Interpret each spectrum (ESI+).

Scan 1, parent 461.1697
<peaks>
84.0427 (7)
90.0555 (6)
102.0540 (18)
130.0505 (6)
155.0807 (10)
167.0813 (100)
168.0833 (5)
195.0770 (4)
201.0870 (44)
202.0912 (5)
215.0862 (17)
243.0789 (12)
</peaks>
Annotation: C18H29N4O8S+; most likely C18H28N4O8S as [M+H]+. No structure assigned. Class: Polypeptides. It comes off at 138 s.
Chance of each structure: CSCCC(NC(=O)C1CCC(=O)N1)C(=O)NC(CCC(=O)O)C(=O)NC(C)C(=O)O as [M+H]+ (in silico) (0.17); CSCCC(NC(=O)C(N)CCC(=O)O)C(=O)NC(CCC(=O)O)C(=O)NC(C)C(=O)O as [M+H-H2O]+ (in silico) (0.03); none of these (0.80)
Fragment ions: 201.0870 C8H13N2O4+; 195.0770 C9H11N2O3+; 167.0813 C8H11N2O2+; 155.0807 C7H11N2O2+; 130.0505 C5H8NO3+; 102.0540 C4H8NO2+; 90.0555 C3H8NO2+

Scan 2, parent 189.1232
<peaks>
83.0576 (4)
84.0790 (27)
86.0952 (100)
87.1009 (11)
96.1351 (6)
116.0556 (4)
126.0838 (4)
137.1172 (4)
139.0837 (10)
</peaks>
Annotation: C8H17N2O3+; most likely C8H16N2O3 as [M+H]+. No structure assigned. It comes off at 25 s.
Fragment ions: 86.0952 C5H12N+; 84.0790 C5H10N+

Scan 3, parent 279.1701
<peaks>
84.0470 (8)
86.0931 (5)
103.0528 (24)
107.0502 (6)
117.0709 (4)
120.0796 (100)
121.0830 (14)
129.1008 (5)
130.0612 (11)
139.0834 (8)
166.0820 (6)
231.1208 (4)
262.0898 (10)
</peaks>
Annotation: C15H23N2O3+; most likely C15H22N2O3 as [M+H]+. No structure assigned. It comes off at 196 s.
Fragment ions: 129.1008 C6H13N2O+; 120.0796 C8H10N+; 103.0528 C8H7+

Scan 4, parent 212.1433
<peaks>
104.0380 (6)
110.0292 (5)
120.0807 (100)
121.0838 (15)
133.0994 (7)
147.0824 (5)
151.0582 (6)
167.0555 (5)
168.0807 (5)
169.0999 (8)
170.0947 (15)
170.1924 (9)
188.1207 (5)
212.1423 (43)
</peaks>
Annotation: C15H18N+; most likely C15H17N as [M+H]+. No structure assigned. It comes off at 382 s.
Chance of each structure for C15H17N [M+H]+: N-phenyl-4-propan-2-ylaniline, CC(C)c1ccc(Nc2ccccc2)cc1 (0.12); N-phenyl-2-propan-2-ylaniline, CC(C)c1ccccc1Nc1ccccc1 (0.03); none of these (0.85)
Fragment ions: 212.1423 precursor; 170.0947 C12H12N+; 169.0999 C13H13+; 168.0807 C12H10N+; 133.0994 C10H13+; 120.0807 C8H10N+

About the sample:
Sample origin: Staphylococcus aureus
MS platform: impact
Study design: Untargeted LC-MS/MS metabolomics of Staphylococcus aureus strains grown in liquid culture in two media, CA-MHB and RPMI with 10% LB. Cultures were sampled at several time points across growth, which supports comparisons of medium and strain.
Method: positive polarity, MS2
Medium: CA-MHB
Time: 1.5 h
Strain: LAC
Dataset: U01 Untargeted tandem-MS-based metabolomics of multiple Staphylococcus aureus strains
